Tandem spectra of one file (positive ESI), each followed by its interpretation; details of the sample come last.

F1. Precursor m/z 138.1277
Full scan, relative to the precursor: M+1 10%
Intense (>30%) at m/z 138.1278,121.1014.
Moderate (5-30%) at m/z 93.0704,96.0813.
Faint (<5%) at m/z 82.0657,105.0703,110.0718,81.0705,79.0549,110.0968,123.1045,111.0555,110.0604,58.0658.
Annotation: Ion formula C9H16N+; adduct and structure open. Estimated probability 1.00. Eluted at 0.1 min. CE 30.
Assigned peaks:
79.0549 C6H7+ (loss of C3H9N)
81.0705 C6H9+ (loss of C3H7N)
82.0657 C5H8N+ (loss of C4H8)
93.0704 C7H9+ (loss of C2H7N)
96.0813 C6H10N+ (loss of C3H6)
121.1014 C9H13+ (loss of NH3)
138.1278 C9H16N+ precursor

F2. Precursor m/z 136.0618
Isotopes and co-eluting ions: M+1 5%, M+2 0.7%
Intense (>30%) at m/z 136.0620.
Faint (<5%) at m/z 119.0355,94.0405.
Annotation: Ion formula C5H6N5+; adduct and structure open. Estimated probability 1.00. Eluted at 0.2 min. CE 30.
Assigned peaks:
94.0405 C4H4N3+ (loss of CH2N2)
119.0355 C5H3N4+ (loss of NH3)
136.0620 C5H6N5+ precursor

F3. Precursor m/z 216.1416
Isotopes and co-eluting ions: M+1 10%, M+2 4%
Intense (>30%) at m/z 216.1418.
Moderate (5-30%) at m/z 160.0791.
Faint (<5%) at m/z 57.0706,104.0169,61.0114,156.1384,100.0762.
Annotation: Ion formula C11H22NOS+; adduct and structure open. Estimated probability 0.99. Eluted at 0.5 min. CE 30.
Assigned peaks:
57.0706 C4H9+
61.0114 C2H5S+
100.0762 C5H10NO+
104.0169 C3H6NOS+
156.1384 C9H18NO+ (loss of C2H4S)
160.0791 C7H14NOS+ (loss of C4H8)
216.1418 C11H22NOS+ precursor

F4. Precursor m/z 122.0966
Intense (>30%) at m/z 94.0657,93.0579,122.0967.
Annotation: Likely formula C8H11N ([M+H]+, ion C8H12N+). Estimated probability 0.95. Eluted at 0.5 min. CE 30.
Ranked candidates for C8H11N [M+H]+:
N-ethylaniline, CCNc1ccccc1: 39%
Propylpyridine, CCCc1ccccn1: 19%
5-Ethyl-2-methylpyridine, CCc1ccc(C)nc1: 18%
none of these: 24%
Assigned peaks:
93.0579 C6H7N+•
94.0657 C6H8N+ (loss of C2H4)
122.0967 C8H12N+ precursor

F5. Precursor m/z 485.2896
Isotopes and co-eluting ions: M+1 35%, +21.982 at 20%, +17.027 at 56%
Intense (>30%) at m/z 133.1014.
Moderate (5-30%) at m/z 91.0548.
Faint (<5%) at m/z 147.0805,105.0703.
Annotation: C29H40O6, [M+H]+: CCCc1ccc(C2OC(C(O)CO)C3OC(c4ccc(CCC)cc4)OC(CCC)C3O2)cc1 or an isomer (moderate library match). Eluted at 0.5 min. CE 30.
Assigned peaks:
91.0548 C7H7+
105.0703 C8H9+
133.1014 C10H13+
147.0805 C10H11O+

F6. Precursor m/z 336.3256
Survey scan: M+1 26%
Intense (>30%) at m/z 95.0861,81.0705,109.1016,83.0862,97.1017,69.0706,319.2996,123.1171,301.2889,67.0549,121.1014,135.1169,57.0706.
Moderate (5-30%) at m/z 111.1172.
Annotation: Likely formula C22H41NO ([M+H]+, ion C22H42NO+). Estimated probability 0.94. Eluted at 0.5 min. CE 30.
Assigned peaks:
57.0706 C4H9+
67.0549 C5H7+
69.0706 C5H9+
81.0705 C6H9+
83.0862 C6H11+
95.0861 C7H11+
97.1017 C7H13+
109.1016 C8H13+
111.1172 C8H15+
121.1014 C9H13+
123.1171 C9H15+
135.1169 C10H15+

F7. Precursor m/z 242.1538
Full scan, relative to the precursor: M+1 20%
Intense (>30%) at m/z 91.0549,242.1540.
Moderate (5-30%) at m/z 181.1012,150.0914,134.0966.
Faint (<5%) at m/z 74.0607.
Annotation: Ion formula C16H20NO+; adduct and structure open. Likely class: Benzene and substituted derivatives. Estimated probability 1.00. Eluted at 0.5 min. CE 30.
Assigned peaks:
91.0549 C7H7+
134.0966 C9H12N+
150.0914 C9H12NO+ (loss of C7H8)
181.1012 C14H13+ (loss of C2H7NO)
242.1540 C16H20NO+ precursor

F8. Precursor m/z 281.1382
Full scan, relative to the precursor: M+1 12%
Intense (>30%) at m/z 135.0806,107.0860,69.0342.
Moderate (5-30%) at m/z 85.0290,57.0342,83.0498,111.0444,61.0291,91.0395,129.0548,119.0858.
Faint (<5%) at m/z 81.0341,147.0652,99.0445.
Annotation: Ion formula C15H21O5+; adduct and structure open. Estimated probability 1.00. Eluted at 0.5 min. CE 30.
Ranked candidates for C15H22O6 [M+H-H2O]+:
Cc1ccc(C2OC(CO)C(O)C(C(O)CO)O2)cc1C: 27%
Cc1ccc(C2OCC(O)C(C(O)C(O)CO)O2)cc1C: 9%
Cc1ccc(C2OCC(O)C(C(O)C(O)CO)O2)c(C)c1: 7%
none of these: 57%
Assigned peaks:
57.0342 C3H5O+
61.0291 C2H5O2+
69.0342 C4H5O+
81.0341 C5H5O+
83.0498 C5H7O+
85.0290 C4H5O2+
91.0395 C3H7O3+
107.0860 C8H11+
111.0444 C6H7O2+
119.0858 C9H11+
129.0548 C6H9O3+
135.0806 C9H11O+
147.0652 C6H11O4+

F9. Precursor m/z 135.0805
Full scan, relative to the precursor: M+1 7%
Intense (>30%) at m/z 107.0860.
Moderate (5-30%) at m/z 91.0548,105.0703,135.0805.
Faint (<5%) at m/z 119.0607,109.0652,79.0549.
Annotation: Ion formula C9H11O+; adduct and structure open. Estimated probability 1.00. Eluted at 0.5 min. CE 30.
Assigned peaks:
91.0548 C7H7+ (loss of C2H4O)
105.0703 C8H9+ (loss of CH2O)
107.0860 C8H11+ (loss of CO)
135.0805 C9H11O+ precursor

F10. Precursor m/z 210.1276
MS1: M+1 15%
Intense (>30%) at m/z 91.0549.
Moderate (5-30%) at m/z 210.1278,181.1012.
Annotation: Ion formula C15H16N+; adduct and structure open. Estimated probability 0.95. Eluted at 0.5 min. CE 30.
Assigned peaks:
91.0549 C7H7+
181.1012 C14H13+ (loss of CH3N)
210.1278 C15H16N+ precursor

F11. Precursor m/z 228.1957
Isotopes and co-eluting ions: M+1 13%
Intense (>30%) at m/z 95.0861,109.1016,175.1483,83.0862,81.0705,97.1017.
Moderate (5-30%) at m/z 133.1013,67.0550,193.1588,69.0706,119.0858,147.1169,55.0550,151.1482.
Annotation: Ion formula C13H26NO2+; adduct and structure open. Estimated probability 1.00. Eluted at 0.5 min. CE 30.
Assigned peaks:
55.0550 C4H7+
67.0550 C5H7+
69.0706 C5H9+
81.0705 C6H9+
83.0862 C6H11+
95.0861 C7H11+
97.1017 C7H13+
109.1016 C8H13+
119.0858 C9H11+
133.1013 C10H13+ (loss of C3H13NO2)
147.1169 C11H15+ (loss of C2H11NO2)
151.1482 C11H19+ (loss of C2H7NO2)
175.1483 C13H19+ (loss of 2 H2O + NH3)
193.1588 C13H21O+ (loss of H2O + NH3)

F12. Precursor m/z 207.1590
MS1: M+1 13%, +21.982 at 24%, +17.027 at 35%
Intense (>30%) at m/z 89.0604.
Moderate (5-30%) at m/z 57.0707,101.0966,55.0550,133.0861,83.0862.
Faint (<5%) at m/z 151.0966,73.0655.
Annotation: Triethylene glycol monobutyl ether, CCCCOCCOCCOCCO; C10H22O4, [M+H]+. No standard was run. Estimated probability 0.92. Eluted at 0.5 min. CE 30.
Ranked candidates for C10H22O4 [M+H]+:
Triethylene glycol monobutyl ether, CCCCOCCOCCOCCO: 92%
none of these: 8%
Assigned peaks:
55.0550 C4H7+
57.0707 C4H9+ (piece *CCCC)
83.0862 C6H11+
89.0604 C4H9O2+ (piece *CCOCCO)
101.0966 C6H13O+ (piece *CCOCCCC)
133.0861 C6H13O3+ (piece *CCOCCOCCO)
151.0966 C6H15O4+ (piece *OCCOCCOCCO)

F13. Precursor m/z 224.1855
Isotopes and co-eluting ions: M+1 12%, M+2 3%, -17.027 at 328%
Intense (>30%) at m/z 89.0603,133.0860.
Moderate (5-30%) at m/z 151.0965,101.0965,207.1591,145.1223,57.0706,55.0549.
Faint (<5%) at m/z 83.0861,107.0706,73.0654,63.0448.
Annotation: Triethylene glycol monobutyl ether, CCCCOCCOCCOCCO; C10H22O4, [M+NH4]+. No standard was run. Estimated probability 0.99. Eluted at 0.5 min. CE 30.
Ranked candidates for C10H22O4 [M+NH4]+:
Triethylene glycol monobutyl ether, CCCCOCCOCCOCCO: 99%
none of these: 1%
Assigned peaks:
55.0549 C4H7+
57.0706 C4H9+ (piece *CCCC)
83.0861 C6H11+
89.0603 C4H9O2+ (piece *CCOCCO)
101.0965 C6H13O+ (piece *CCOCCCC)
145.1223 C8H17O2+ (piece *CCOCCOCCCC)
151.0965 C6H15O4+ (piece *OCCOCCOCCO)
207.1591 C10H23O4+ (loss of NH3)

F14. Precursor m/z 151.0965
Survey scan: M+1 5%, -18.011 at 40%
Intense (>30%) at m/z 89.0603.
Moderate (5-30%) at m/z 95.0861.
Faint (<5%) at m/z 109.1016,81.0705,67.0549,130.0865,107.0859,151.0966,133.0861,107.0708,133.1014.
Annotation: Ion formula C6H15O4+; adduct and structure open. Likely class: Organooxygen compounds. Possibly formed in the source. Estimated probability 1.00. Eluted at 0.6 min. CE 30.
Assigned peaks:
89.0603 C4H9O2+ (loss of C2H6O2)
151.0966 C6H15O4+ precursor

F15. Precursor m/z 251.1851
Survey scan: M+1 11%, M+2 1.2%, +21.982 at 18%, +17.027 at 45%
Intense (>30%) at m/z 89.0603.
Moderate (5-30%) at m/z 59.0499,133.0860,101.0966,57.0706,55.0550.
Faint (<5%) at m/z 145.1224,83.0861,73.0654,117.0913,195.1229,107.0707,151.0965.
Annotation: Tetraethyleneglycol monobutyl ether, C12H26O5, [M+H]+, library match (level 2). SMILES CCCCOCCOCCOCCOCCO No standard was run, so an isomer is possible. Eluted at 0.6 min. CE 30.
Assigned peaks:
55.0550 C4H7+
57.0706 C4H9+ (piece *CCCC)
59.0499 C3H7O+
73.0654 C4H9O+ (piece *OCCCC)
83.0861 C6H11+
89.0603 C4H9O2+ (piece *CCOCCO)
101.0966 C6H13O+ (piece *CCOCCCC)
107.0707 C4H11O3+ (piece *OCCOCCO)
117.0913 C6H13O2+ (piece *OCCOCCCC)
133.0860 C6H13O3+ (piece *CCOCCOCCO)
145.1224 C8H17O2+ (piece *CCOCCOCCCC)
151.0965 C6H15O4+ (piece *OCCOCCOCCO)
195.1229 C8H19O5+ (piece *OCCOCCOCCOCCO)

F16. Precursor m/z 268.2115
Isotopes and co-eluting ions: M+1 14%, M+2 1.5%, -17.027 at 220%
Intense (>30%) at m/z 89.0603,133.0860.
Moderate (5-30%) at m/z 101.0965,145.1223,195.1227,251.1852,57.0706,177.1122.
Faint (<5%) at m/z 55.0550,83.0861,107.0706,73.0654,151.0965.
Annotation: Tetraethyleneglycol monobutyl ether, CCCCOCCOCCOCCOCCO; C12H26O5, [M+NH4]+. No standard was run. Estimated probability 0.91. Eluted at 0.6 min. CE 30.
Ranked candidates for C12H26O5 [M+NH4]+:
Tetraethyleneglycol monobutyl ether, CCCCOCCOCCOCCOCCO: 91%
none of these: 9%
Assigned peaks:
55.0550 C4H7+
57.0706 C4H9+ (piece *CCCC)
83.0861 C6H11+
89.0603 C4H9O2+ (piece *CCOCCO)
101.0965 C6H13O+ (piece *CCOCCCC)
133.0860 C6H13O3+ (piece *CCOCCOCCO)
145.1223 C8H17O2+ (piece *CCOCCOCCCC)
195.1227 C8H19O5+ (piece *OCCOCCOCCOCCO)

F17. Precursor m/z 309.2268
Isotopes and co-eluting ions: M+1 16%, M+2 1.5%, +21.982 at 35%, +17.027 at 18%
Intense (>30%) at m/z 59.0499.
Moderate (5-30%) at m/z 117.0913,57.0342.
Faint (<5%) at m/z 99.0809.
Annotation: Likely formula C15H32O6 ([M+H]+, ion C15H33O6+). Estimated probability 1.00. Eluted at 0.6 min. CE 30.
Ranked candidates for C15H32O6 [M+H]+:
PPG (5), CC(O)COC(C)COC(C)COC(C)COC(C)CO: 28%
CC(O)COCC(C)OC(C)COCC(C)OC(C)CO: 8%
CC(O)COC(C)COCC(C)OCC(C)OCC(C)O: 4%
OCCCOCCCOCCCOCCCOCCCO: 3%
none of these: 57%
Assigned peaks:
57.0342 C3H5O+
59.0499 C3H7O+
117.0913 C6H13O2+

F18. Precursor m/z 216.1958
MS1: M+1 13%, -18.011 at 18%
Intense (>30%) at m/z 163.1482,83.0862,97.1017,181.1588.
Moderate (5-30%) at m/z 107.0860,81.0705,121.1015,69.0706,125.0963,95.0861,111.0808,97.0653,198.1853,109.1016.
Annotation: Ion formula C12H26NO2+; adduct and structure open. Estimated probability 1.00. Eluted at 0.6 min. CE 30.
Assigned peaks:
69.0706 C5H9+
81.0705 C6H9+
83.0862 C6H11+
95.0861 C7H11+
97.0653 C6H9O+
97.1017 C7H13+
107.0860 C8H11+
109.1016 C8H13+
111.0808 C7H11O+
121.1015 C9H13+ (loss of C3H13NO2)
163.1482 C12H19+ (loss of 2 H2O + NH3)
181.1588 C12H21O+ (loss of H2O + NH3)
198.1853 C12H24NO+ (loss of H2O)

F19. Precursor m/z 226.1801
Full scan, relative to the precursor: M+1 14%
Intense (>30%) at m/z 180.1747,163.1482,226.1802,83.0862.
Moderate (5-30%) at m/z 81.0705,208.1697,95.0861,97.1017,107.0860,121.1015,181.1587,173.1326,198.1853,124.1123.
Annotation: Ion formula C13H24NO2+; adduct and structure open. Estimated probability 1.00. Eluted at 0.6 min. CE 30.
Assigned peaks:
81.0705 C6H9+
83.0862 C6H11+
95.0861 C7H11+
97.1017 C7H13+
107.0860 C8H11+
121.1015 C9H13+
124.1123 C8H14N+
163.1482 C12H19+ (loss of CH5NO2)
173.1326 C13H17+ (loss of 2 H2O + NH3)
180.1747 C12H22N+ (loss of CH2O2)
181.1587 C12H21O+ (loss of CH3NO)
198.1853 C12H24NO+ (loss of CO)
208.1697 C13H22NO+ (loss of H2O)
226.1802 C13H24NO2+ precursor

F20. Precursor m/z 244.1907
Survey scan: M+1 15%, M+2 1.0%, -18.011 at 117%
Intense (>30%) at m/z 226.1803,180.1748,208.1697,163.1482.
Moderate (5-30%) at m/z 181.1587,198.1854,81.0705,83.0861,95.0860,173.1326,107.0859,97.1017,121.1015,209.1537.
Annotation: Likely formula C13H25NO3 ([M+H]+, ion C13H26NO3+). Estimated probability 0.98. Eluted at 0.6 min. CE 30.
Ranked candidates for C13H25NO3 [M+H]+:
13-amino-13-oxotridecanoic acid, NC(=O)CCCCCCCCCCCC(=O)O (in silico): 21%
none of these: 79%
Assigned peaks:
81.0705 C6H9+
83.0861 C6H11+
95.0860 C7H11+
97.1017 C7H13+
107.0859 C8H11+
121.1015 C9H13+
163.1482 C12H19+ (loss of CH7NO3)
173.1326 C13H17+ (loss of H9NO3)
180.1748 C12H22N+ (loss of CH2O2 + H2O)
181.1587 C12H21O+ (loss of CH5NO2)
198.1854 C12H24NO+ (loss of CH2O2)
208.1697 C13H22NO+ (loss of 2 H2O)
209.1537 C13H21O2+ (loss of H2O + NH3)
226.1803 C13H24NO2+ (loss of H2O)

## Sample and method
Species: Mus musculus
Mass spectrometer: Thermo Q Exactive HF-X Orbitrap
Study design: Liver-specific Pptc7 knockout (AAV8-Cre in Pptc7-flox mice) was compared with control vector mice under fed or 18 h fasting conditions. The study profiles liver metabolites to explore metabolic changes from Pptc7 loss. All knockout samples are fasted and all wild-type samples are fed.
Run details: treatment: fed (control); extract: acetonitrile/methanol/water 4/4/2; method: HILIC positive mode; genotype: wild type; material: Liver
Project: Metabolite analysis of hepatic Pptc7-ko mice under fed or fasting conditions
